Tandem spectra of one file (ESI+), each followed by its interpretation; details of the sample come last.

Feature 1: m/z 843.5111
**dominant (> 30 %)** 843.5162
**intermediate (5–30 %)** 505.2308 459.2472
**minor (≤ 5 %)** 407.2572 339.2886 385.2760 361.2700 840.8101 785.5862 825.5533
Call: C46H77NaO10P+; most likely C46H77O10P as [M+Na]+. No structure assigned. Class: Glycerophospholipids. (p = 0.98). It comes off at 5.1 min.
Peak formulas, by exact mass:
  385.2760 C25H37O3+
  505.2308 C25H39NaO7P+
  843.5162 precursor

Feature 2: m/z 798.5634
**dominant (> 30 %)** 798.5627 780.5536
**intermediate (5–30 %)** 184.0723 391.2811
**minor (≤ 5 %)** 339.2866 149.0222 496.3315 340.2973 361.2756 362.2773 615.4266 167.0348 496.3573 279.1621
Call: C44H81NO9P+; most likely C44H80NO9P as [M+H]+. No structure assigned. Class: Glycerophospholipids. (p = 0.91). It comes off at 5.1 min.
Peak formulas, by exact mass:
  149.0222 C8H5O3+
  184.0723 C5H15NO4P+
  780.5536 C44H79NO8P+ loss of H2O
  798.5627 precursor

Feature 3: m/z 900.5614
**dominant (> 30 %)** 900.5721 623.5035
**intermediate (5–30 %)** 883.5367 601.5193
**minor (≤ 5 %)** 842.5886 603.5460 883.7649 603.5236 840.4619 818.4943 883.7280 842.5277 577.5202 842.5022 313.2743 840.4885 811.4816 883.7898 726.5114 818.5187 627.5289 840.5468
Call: phosphatidylinositol; PI 38:6; C47H79O13P; [M+NH4]+. Sum composition; the individual chains are not resolved. It comes off at 5.2 min.
Peak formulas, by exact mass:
  601.5193 C39H69O4+
  883.5367 C47H80O13P+ loss of NH3

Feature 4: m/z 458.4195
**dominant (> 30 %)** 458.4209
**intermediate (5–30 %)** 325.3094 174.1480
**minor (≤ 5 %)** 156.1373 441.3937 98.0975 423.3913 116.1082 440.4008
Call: Ion formula C27H56NO4+; adduct and structure open. Class: Fatty Acyls. (p = 0.99). It comes off at 5.2 min.
Peak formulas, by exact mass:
  98.0975 C6H12N+
  116.1082 C6H14NO+
  156.1373 C9H18NO+
  174.1480 C9H20NO2+
  325.3094 C21H41O2+ loss of C6H15NO2
  441.3937 C27H53O4+ loss of NH3
  458.4209 precursor

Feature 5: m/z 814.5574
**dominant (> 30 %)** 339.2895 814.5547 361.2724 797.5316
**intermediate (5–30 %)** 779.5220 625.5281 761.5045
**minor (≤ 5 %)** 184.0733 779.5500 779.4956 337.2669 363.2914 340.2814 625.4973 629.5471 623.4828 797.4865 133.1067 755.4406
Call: C44H81NO10P+; most likely C44H77O10P as [M+NH4]+. No structure assigned. Class: Glycerophospholipids. (p = 0.98). It comes off at 5.2 min.
Peak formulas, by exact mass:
  184.0733 C5H15NO4P+
  339.2895 C21H39O3+
  361.2724 C23H37O3+
  779.5220 C44H76O9P+ loss of H2O + NH3
  797.5316 C44H78O10P+ loss of NH3
  814.5547 precursor

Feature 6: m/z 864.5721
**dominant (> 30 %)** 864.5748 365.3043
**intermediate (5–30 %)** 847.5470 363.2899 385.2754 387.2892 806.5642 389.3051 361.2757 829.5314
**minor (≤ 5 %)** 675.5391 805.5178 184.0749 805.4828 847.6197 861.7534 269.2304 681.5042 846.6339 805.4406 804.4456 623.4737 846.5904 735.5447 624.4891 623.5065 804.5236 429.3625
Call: Ion formula C48H83NO10P+; adduct and structure open. Class: Glycerophospholipids. (p = 0.91). It comes off at 5.2 min.
Peak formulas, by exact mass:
  361.2757 C23H37O3+
  363.2899 C23H39O3+
  365.3043 C23H41O3+
  385.2754 C25H37O3+
  387.2892 C25H39O3+
  389.3051 C25H41O3+
  806.5642 C46H81NO8P+ loss of C2H2O2
  847.5470 C48H80O10P+ loss of NH3
  864.5748 precursor

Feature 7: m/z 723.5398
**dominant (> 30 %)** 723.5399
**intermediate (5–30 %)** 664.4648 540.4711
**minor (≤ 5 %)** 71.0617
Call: C39H77N2NaO6P+; most likely C39H77N2O6P as [M+Na]+. No structure assigned. Class: Sphingolipids. (p = 0.97). It comes off at 5.3 min.
Peak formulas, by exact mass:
  664.4648 C36H68NNaO6P+ loss of C3H9N
  723.5399 precursor

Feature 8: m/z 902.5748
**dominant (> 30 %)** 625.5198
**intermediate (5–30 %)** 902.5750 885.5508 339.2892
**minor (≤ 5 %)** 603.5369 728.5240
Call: phosphatidylinositol; PI 38:5; C47H81O13P; [M+NH4]+. Only the total of carbons and double bonds is known. It comes off at 5.4 min.
Peak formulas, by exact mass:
  339.2892 C21H39O3+
  885.5508 C47H82O13P+ loss of NH3
  902.5750 precursor

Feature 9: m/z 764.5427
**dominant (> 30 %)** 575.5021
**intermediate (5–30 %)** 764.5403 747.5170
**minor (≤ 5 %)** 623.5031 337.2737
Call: C40H79NO10P+; most likely C40H75O10P as [M+NH4]+. No structure assigned. Class: Glycerophospholipids. (p = 0.98). It comes off at 5.4 min.
Peak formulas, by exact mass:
  575.5021 C37H67O4+ loss of C3H12NO6P
  747.5170 C40H76O10P+ loss of NH3
  764.5403 precursor

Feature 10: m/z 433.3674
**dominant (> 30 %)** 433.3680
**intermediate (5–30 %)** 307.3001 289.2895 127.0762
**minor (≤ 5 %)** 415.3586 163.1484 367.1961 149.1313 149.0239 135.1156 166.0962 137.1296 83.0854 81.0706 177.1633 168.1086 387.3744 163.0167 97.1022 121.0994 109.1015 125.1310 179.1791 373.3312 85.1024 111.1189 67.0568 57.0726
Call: Precursor ion composition C28H49O3+; no structure assigned. It comes off at 5.5 min.
Peak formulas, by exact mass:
  81.0706 C6H9+
  83.0854 C6H11+
  85.1024 C6H13+
  97.1022 C7H13+
  109.1015 C8H13+
  127.0762 C7H11O2+
  149.1313 C11H17+
  163.1484 C12H19+
  177.1633 C13H21+
  179.1791 C13H23+
  289.2895 C21H37+ loss of C7H12O3
  307.3001 C21H39O+ loss of C7H10O2
  415.3586 C28H47O2+ loss of H2O
  433.3680 precursor

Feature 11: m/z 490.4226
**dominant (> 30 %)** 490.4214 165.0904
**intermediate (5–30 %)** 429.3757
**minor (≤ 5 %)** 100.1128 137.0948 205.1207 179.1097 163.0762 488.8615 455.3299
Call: Ion formula C31H56NO3+; adduct and structure open. Class: Prenol lipids. (p = 0.96). It comes off at 5.5 min.
Peak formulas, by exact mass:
  165.0904 C10H13O2+
  429.3757 C29H49O2+ loss of C2H7NO
  490.4214 precursor

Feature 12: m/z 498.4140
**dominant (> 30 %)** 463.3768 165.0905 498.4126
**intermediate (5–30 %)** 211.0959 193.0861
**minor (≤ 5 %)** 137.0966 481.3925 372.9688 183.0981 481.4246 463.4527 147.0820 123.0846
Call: C29H56NO5+; most likely C29H52O5 as [M+NH4]+. No structure assigned. (p = 0.98). It comes off at 5.5 min.
Peak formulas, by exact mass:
  165.0905 C10H13O2+
  193.0861 C11H13O3+
  211.0959 C11H15O4+
  463.3768 C29H51O4+ loss of H2O + NH3
  498.4126 precursor

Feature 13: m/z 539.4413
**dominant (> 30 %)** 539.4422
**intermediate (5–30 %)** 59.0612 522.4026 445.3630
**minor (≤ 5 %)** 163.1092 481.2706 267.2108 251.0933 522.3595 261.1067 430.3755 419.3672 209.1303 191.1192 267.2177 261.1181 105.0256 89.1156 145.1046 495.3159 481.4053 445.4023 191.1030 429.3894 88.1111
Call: Ion formula C31H59N2O5+; adduct and structure open. This ion alone may not settle the call. (p = 0.95). It comes off at 5.5 min.
Peak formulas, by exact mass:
  59.0612 C2H7N2+
  163.1092 C6H15N2O3+
  191.1192 C11H15N2O+
  209.1303 C11H17N2O2+
  251.0933 C13H15O5+
  267.2108 C20H27+
  445.3630 C24H49N2O5+ loss of C7H10
  539.4422 precursor

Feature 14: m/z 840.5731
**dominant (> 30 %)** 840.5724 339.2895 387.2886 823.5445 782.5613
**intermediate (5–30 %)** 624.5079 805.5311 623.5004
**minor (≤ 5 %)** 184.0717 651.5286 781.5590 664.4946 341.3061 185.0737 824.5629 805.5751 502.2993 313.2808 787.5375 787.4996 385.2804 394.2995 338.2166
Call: C46H83NO10P+; most likely C46H79O10P as [M+NH4]+. No structure assigned. Class: Glycerophospholipids. (p = 0.96). It comes off at 5.5 min.
Peak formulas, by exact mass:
  339.2895 C21H39O3+
  387.2886 C25H39O3+
  823.5445 C46H80O10P+ loss of NH3
  840.5724 precursor

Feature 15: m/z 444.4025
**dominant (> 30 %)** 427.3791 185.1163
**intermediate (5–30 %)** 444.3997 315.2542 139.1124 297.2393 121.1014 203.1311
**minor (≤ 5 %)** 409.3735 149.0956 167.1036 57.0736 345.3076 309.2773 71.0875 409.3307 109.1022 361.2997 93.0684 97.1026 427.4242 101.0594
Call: C26H54NO4+; most likely C26H50O4 as [M+NH4]+. No structure assigned. Class: Fatty Acyls. (p = 1.00). It comes off at 5.5 min.
Peak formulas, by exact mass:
  121.1014 C9H13+
  139.1124 C9H15O+
  185.1163 C10H17O3+
  315.2542 C18H35O4+ loss of C8H19N
  427.3791 C26H51O4+ loss of NH3
Chance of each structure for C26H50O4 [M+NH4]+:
  Dioctyl sebacate, CCCCCCCCOC(=O)CCCCCCCCC(=O)OCCCCCCCC (0.30)
  bis (2ethylhexyl) sebacate, CCCCC(CC)COC(=O)CCCCCCCCC(=O)OCC(CC)CCCC (0.09)
  bis(6-methylheptyl) decanedioate, CC(C)CCCCCOC(=O)CCCCCCCCC(=O)OCCCCCC(C)C (0.07)
  none of these (0.54)

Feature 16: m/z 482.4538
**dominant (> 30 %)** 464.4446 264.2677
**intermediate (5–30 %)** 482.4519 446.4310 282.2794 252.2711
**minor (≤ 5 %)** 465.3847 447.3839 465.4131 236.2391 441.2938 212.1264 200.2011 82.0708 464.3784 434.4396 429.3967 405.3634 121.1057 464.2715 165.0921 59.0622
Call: ceramide; Cer 18:1;O2/12:0; C30H59NO3; [M+H]+. Double-bond positions are not determined. It comes off at 5.5 min.
Peak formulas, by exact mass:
  264.2677 C18H34N+
  282.2794 C18H36NO+
  464.4446 C30H58NO2+ loss of H2O
  482.4519 precursor

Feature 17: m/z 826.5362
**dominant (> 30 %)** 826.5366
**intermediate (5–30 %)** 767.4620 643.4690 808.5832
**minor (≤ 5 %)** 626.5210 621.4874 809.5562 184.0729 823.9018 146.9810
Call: C46H78NNaO8P+; most likely C46H78NO8P as [M+Na]+. No structure assigned. Class: Glycerophospholipids. (p = 0.98). It comes off at 5.6 min.
Peak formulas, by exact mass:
  767.4620 C43H69NaO8P+ loss of C3H9N
  826.5366 precursor

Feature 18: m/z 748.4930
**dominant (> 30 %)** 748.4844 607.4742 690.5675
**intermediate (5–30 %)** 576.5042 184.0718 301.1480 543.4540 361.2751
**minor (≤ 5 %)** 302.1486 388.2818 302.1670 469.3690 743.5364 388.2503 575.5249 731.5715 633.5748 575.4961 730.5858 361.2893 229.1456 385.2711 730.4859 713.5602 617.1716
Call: Formula only (level 4): ion C42H71NO8P+; adduct uncertain. It comes off at 5.6 min.
Peak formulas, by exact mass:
  361.2751 C23H37O3+
  607.4742 C40H63O4+ loss of C2H8NO4P
  748.4844 precursor

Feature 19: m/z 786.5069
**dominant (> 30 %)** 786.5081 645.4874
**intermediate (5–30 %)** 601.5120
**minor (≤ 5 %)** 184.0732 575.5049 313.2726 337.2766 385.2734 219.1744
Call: Formula only (level 4): ion C45H73NO8P+; adduct uncertain. It comes off at 5.6 min.
Peak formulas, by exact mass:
  184.0732 C5H15NO4P+
  645.4874 C43H65O4+ loss of C2H8NO4P
  786.5081 precursor

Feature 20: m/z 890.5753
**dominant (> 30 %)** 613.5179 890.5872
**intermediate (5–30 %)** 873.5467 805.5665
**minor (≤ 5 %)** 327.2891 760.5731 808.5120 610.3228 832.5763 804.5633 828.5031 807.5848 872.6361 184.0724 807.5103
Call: [M+NH4]+ of PI 37:4, C46H81O13P (rule-based lipid annotation). It comes off at 5.6 min.
Peak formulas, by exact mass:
  327.2891 C20H39O3+
  613.5179 C40H69O4+
  873.5467 C46H82O13P+ loss of NH3

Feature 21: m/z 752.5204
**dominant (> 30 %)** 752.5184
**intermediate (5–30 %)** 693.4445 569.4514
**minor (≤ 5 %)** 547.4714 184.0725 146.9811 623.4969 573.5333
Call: C40H76NNaO8P+; most likely C40H76NO8P as [M+Na]+. No structure assigned. Class: Glycerophospholipids. (p = 0.98). It comes off at 5.6 min.
Peak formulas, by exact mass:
  146.9811 C2H5NaO4P+
  693.4445 C37H67NaO8P+ loss of C3H9N
  752.5184 precursor

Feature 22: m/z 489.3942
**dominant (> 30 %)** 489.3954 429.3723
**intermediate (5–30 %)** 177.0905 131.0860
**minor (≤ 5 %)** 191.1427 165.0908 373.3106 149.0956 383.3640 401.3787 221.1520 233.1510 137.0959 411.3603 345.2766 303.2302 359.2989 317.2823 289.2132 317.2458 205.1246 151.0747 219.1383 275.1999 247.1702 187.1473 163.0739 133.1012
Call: Ion formula C31H53O4+; adduct and structure open. (p = 0.98). It comes off at 5.7 min.
Peak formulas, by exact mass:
  131.0860 C10H11+
  149.0956 C10H13O+
  165.0908 C10H13O2+
  177.0905 C11H13O2+
  191.1427 C13H19O+
  373.3106 C25H41O2+ loss of C6H12O2
  429.3723 C29H49O2+ loss of C2H4O2
  489.3954 precursor

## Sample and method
Study design: Untargeted lipidomics compares hepatic lipid profiles of wild type and knockout mice fed a high fat diet for 10 weeks. Each sample pooled liver tissue from three mice of the same group.
Method: QTOF positive mode
Run type: pooled QC
Data set: Metabolomics Workbench ST000683 - GNPS - Untargeted Lipidomics for hepatic lipid profile wild type versus knockout
